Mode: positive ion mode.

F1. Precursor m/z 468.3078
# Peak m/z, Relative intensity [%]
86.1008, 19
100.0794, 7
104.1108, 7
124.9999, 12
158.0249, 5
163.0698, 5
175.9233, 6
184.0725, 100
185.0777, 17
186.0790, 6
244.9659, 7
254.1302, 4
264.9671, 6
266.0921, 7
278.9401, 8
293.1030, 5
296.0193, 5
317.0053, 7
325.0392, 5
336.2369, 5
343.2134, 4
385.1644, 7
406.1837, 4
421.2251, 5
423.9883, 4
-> The ion is C22H47NO7P+. Class: Glycerophospholipids. Observed at 6.0 min.
Fragment ions: 124.9999 C2H6O4P+

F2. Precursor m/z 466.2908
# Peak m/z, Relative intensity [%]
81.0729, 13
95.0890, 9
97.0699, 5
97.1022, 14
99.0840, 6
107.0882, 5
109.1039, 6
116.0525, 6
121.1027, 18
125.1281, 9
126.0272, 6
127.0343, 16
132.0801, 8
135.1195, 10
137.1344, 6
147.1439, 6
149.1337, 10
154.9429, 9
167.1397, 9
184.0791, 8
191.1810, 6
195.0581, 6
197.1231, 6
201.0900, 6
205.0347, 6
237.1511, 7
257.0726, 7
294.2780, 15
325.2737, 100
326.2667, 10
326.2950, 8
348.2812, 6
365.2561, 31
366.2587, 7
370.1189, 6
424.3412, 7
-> The ion is C22H45NO7P+. Class: Glycerophospholipids. Observed at 6.5 min.
Fragment ions: 97.1022 C7H13+; 132.0801 C9H10N+; 149.1337 C11H17+; 191.1810 C14H23+; 294.2780 C19H36NO+ (loss of C3H9O6P); 325.2737 C20H37O3+ (loss of C2H8NO4P)

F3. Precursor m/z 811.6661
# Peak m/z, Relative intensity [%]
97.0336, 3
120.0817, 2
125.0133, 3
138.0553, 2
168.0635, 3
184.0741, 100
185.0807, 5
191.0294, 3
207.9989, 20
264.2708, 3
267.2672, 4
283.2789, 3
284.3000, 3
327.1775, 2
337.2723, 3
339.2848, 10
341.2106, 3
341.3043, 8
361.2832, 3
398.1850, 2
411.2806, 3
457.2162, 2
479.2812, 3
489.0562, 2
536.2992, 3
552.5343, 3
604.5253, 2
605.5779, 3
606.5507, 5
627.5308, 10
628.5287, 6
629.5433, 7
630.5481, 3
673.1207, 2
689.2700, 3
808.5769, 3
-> SM 42:3;O2, C47H91N2O6P, [M+H]+; sphingomyelin by its class-specific fragments. Only the total of carbons and double bonds is known. Observed at 6.6 min.
Fragment ions: 341.3043 C21H41O3+

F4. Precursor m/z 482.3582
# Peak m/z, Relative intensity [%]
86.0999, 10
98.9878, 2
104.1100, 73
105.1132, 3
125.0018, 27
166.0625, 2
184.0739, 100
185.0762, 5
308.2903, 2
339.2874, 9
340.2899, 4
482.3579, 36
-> C24H52NO6P, seen as [M+H]+: LPC O-16:0. Belongs to ether lysophosphatidylcholine. Observed at 6.9 min.
Fragment ions: 166.0625 C5H13NO3P+; 482.3579 C24H53NO6P+ precursor

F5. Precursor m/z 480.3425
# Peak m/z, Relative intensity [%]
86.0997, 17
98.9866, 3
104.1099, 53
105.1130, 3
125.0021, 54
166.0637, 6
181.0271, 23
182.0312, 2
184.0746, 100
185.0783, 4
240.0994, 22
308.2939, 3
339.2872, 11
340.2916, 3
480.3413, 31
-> The ion is C24H51NO6P+. Class: Glycerophospholipids. Observed at 6.9 min.
Fragment ions: 166.0637 C5H13NO3P+; 181.0271 C5H10O5P+; 240.0994 C8H19NO5P+; 480.3413 C24H51NO6P+ precursor

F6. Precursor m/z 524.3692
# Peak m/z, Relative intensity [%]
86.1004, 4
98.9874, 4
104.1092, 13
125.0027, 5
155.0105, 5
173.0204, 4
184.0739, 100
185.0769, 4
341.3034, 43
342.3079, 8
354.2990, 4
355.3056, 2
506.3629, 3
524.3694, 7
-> Tentative: LPC 18:0 (C26H54NO7P, [M+H]+). Belongs to lysophosphatidylcholine. Observed at 7.5 min.
Fragment ions: 341.3034 C21H41O3+ (loss of C5H14NO4P); 506.3629 C26H53NO6P+ (loss of H2O); 524.3694 C26H55NO7P+ precursor

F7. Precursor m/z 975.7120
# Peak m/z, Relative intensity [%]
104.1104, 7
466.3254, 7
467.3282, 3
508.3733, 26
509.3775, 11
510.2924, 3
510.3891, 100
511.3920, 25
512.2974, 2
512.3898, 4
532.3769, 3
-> Unknown. Observed at 7.6 min.

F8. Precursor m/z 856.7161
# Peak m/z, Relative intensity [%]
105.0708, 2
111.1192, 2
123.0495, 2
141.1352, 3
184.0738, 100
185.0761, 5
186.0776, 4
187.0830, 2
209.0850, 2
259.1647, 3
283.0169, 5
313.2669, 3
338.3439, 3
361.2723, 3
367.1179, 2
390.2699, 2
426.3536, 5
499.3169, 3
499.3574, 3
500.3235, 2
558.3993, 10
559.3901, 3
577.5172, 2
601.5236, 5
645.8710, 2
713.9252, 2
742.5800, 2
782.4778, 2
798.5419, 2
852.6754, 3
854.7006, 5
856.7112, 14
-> ether phosphatidylcholine; PC O-42:2; C50H98NO7P; [M+H]+. Observed at 7.7 min.

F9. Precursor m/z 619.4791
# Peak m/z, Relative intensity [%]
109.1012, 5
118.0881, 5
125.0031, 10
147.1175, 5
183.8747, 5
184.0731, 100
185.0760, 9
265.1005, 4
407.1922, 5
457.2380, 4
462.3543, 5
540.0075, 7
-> Lipid: SM 28:1;O2 (C33H67N2O6P, [M+H]+). Sum composition; the individual chains are not resolved. Observed at 8.1 min.
Fragment ions: 109.1012 C8H13+; 147.1175 C11H15+

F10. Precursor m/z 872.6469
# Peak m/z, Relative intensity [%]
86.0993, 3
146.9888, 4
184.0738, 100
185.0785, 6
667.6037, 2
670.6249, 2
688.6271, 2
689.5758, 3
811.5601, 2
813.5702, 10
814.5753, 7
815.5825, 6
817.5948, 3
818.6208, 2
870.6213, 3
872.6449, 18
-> [M+H]+ of PC O-44:8, C52H90NO7P (rule-based lipid annotation). Observed at 8.9 min.
Fragment ions: 814.5753 C48H81NO7P+ (loss of C4H10); 872.6449 C52H91NO7P+ precursor

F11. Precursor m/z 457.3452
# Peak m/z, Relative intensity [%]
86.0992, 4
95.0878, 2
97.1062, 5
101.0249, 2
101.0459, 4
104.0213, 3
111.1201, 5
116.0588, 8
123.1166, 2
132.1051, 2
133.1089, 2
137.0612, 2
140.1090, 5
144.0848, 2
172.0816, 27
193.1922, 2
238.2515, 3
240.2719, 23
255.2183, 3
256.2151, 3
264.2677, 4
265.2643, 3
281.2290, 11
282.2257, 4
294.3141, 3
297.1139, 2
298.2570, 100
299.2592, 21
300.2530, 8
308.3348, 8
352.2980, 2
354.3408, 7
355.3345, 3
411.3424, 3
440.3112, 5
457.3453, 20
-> Ion C25H49N2O3S+, likely [M+H]+ of C25H48N2O3S; structure open. Class: Carboxylic acids and derivatives. Observed at 9.3 min.
Fragment ions: 281.2290 C18H33S+ (loss of C7H16N2O3); 282.2257 C17H32NS+ (loss of C8H17NO3); 298.2570 C18H36NS+ (loss of C7H13NO3); 300.2530 C17H34NO3+ (loss of C8H15NS); 457.3453 C25H49N2O3S+ precursor

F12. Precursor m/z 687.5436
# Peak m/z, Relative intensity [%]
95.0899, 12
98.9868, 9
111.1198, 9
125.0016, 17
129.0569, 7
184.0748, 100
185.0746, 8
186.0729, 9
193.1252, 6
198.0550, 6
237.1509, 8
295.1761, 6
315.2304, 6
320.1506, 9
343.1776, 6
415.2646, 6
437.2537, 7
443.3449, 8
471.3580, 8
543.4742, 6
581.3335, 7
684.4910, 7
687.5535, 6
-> [M+H]+ of SM 33:2;O2, C38H75N2O6P (rule-based lipid annotation). Sum composition; the individual chains are not resolved. Observed at 9.7 min.
Fragment ions: 198.0550 C12H8NO2+; 343.1776 C16H28N2O4P+

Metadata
Organism: Homo sapiens
Instrument: maXis
Study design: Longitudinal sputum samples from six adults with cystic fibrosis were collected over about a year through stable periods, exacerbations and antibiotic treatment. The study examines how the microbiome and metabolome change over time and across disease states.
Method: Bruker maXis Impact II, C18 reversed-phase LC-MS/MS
Extract: ethyl acetate and methanol
Material: sputum
Clinical group: cystic fibrosis
Data set: Longitudinal CF Sputum Samples
